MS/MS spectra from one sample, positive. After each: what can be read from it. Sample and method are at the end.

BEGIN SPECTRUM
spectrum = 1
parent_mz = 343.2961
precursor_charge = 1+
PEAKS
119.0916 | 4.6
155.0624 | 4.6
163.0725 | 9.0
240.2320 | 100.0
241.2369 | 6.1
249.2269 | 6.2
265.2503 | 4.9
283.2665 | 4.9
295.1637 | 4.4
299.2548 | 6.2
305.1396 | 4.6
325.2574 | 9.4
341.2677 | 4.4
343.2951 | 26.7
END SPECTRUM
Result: Fragments: 299.2548 C18H35O3+, 240.2320 C15H30NO+. The ion is C19H39N2O3+. Class: Carboxylic acids and derivatives. (p = 0.96). RT = 3.1 min

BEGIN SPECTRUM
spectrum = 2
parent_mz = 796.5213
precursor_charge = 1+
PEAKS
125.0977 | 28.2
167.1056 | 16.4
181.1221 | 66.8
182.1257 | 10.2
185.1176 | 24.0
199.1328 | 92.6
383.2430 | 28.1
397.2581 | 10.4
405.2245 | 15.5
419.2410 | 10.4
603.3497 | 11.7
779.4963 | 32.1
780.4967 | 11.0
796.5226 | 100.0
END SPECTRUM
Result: Likely formula C43H70O12 ([M+NH4]+, ion C43H74NO12+). Another ion of the same compound would help confirm this. (p = 0.87). RT = 9.9 min

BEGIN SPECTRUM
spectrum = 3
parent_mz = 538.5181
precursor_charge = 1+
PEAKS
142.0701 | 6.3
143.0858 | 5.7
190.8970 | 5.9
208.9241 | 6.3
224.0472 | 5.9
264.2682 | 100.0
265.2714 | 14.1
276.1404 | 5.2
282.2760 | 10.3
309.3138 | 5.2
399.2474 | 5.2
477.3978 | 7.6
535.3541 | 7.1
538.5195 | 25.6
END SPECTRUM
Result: Main product ions: 309.3138 C21H41O+, 282.2760 C18H36NO+, 264.2682 C18H34N+, 143.0858 C11H11+. Cer 18:1;O2/16:0, C34H67NO3, [M+H]+; ceramide by its class-specific fragments. RT = 10.4 min

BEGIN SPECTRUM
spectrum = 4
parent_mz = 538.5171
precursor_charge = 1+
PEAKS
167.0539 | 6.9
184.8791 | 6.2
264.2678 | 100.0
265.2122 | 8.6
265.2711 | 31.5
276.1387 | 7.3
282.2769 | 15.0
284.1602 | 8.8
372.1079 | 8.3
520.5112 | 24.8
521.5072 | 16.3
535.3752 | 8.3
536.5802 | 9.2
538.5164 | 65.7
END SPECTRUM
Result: ceramide; Cer 18:1;O2/16:0; C34H67NO3; [M+H]+. RT = 10.4 min

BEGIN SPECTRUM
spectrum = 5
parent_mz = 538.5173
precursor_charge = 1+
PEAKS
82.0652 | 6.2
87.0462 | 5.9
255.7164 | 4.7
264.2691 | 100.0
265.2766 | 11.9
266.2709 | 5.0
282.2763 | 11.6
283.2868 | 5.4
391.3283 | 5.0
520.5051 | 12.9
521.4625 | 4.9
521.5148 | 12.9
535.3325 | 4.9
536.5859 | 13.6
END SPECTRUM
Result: Assigned ions: 520.5051 C34H66NO2+, 264.2691 C18H34N+. Cer 18:1;O2/16:0, C34H67NO3, [M+H]+; ceramide by its class-specific fragments. RT = 10.4 min

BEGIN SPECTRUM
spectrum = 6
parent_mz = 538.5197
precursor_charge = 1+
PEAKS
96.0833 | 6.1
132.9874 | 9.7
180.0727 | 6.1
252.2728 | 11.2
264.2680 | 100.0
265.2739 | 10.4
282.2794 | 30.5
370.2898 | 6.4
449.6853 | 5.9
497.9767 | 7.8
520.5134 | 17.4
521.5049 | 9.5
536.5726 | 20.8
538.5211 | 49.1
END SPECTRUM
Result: Assigned ions: 282.2794 C18H36NO+, 264.2680 C18H34N+. Head-group and chain ions give ceramide: Cer 18:1;O2/16:0, C34H67NO3, [M+H]+. RT = 10.5 min

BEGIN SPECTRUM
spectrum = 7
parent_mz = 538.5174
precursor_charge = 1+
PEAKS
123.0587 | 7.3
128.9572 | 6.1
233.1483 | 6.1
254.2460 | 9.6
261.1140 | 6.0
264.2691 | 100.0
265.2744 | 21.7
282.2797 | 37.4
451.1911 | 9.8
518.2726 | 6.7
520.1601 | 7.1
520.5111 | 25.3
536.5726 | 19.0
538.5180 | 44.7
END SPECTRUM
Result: Assigned ions: 282.2797 C18H36NO+, 264.2691 C18H34N+, 254.2460 C16H32NO+. Fragments are those of a ceramide. Mass fits Cer 18:1;O2/16:0, C34H67NO3, as [M+H]+. RT = 10.6 min

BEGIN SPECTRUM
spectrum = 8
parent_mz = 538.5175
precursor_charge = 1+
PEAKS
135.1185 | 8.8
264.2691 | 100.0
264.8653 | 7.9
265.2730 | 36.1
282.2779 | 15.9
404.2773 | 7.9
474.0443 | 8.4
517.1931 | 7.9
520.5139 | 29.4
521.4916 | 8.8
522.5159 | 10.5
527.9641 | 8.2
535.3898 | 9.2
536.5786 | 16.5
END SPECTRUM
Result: Peaks explained: 282.2779 C18H36NO+, 264.2691 C18H34N+. [M+H]+ of Cer 18:1;O2/16:0, C34H67NO3 (rule-based lipid annotation). RT = 10.6 min

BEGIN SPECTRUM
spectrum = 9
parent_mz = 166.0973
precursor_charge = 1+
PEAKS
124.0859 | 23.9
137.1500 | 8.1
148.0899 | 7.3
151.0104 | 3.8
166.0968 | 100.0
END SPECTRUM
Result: Likely formula C8H11N3O ([M+H]+, ion C8H12N3O+). (p = 0.90). RT = 11.3 min.
Candidates for C8H11N3O [M+H]+, with the chance of each: CC(=O)Nc1cc(C)cc(N)n1 (in silico), p=0.05; CC(=O)Nc1ccc(C)c(N)n1 (in silico), p=0.04; CC(=O)Nc1nc(N)ccc1C (in silico), p=0.04; other, p=0.87

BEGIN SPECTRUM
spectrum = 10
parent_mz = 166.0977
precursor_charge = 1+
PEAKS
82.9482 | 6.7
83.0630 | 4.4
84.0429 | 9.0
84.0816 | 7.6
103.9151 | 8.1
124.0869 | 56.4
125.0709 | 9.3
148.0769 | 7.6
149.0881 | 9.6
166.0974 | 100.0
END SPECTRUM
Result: Main product ions: 125.0709 C6H9N2O+, 124.0869 C6H10N3+, 84.0816 C5H10N+, 84.0429 C4H6NO+. Likely formula C8H11N3O ([M+H]+, ion C8H12N3O+). (p = 0.95). RT = 11.9 min.
Candidates for C8H11N3O [M+H]+, with the chance of each: CC(=O)Nc1cnc(C)nc1C (in silico), p=0.07; N-(2,5-dimethylpyrimidin-4-yl)acetamide, CC(=O)Nc1nc(C)ncc1C (in silico), p=0.07; N-(4,6-dimethylpyrimidin-2-yl)acetamide, CC(=O)Nc1nc(C)cc(C)n1, p=0.06; 1-(4,6-dimethyl-1,3,5-triazin-2-yl)propan-2-one, CC(=O)Cc1nc(C)nc(C)n1, p=0.06; N-(2,6-dimethylpyrimidin-4-yl)acetamide, CC(=O)Nc1cc(C)nc(C)n1 (in silico), p=0.03; other, p=0.71

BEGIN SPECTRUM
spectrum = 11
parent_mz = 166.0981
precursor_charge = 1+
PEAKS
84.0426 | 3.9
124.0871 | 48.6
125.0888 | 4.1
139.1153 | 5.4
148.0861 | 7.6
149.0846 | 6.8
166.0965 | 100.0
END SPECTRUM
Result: Fragments: 148.0861 C8H10N3+, 124.0871 C6H10N3+. Likely formula C8H11N3O ([M+H]+, ion C8H12N3O+). (p = 0.96). RT = 12.5 min.
Candidates for C8H11N3O [M+H]+, with the chance of each: N-(4,6-dimethylpyrimidin-2-yl)acetamide, CC(=O)Nc1nc(C)cc(C)n1, p=0.05; N-(2,5-dimethylpyrimidin-4-yl)acetamide, CC(=O)Nc1nc(C)ncc1C (in silico), p=0.05; other, p=0.90

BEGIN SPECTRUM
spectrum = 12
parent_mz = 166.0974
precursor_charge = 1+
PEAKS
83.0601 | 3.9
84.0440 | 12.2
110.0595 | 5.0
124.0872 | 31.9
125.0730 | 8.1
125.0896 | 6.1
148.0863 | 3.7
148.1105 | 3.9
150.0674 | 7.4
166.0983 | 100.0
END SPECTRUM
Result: Peaks explained: 124.0872 C6H10N3+, 84.0440 C4H6NO+. Likely formula C8H11N3O ([M+H]+, ion C8H12N3O+). Class: Organonitrogen compounds. (p = 0.94). RT = 14.1 min.
Candidates for C8H11N3O [M+H]+, with the chance of each: N-(4,6-dimethylpyrimidin-2-yl)acetamide, CC(=O)Nc1nc(C)cc(C)n1, p=0.05; N-(2,5-dimethylpyrimidin-4-yl)acetamide, CC(=O)Nc1nc(C)ncc1C (in silico), p=0.05; other, p=0.90

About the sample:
MS platform: maXis
Sample metadata: run type: blank
Title: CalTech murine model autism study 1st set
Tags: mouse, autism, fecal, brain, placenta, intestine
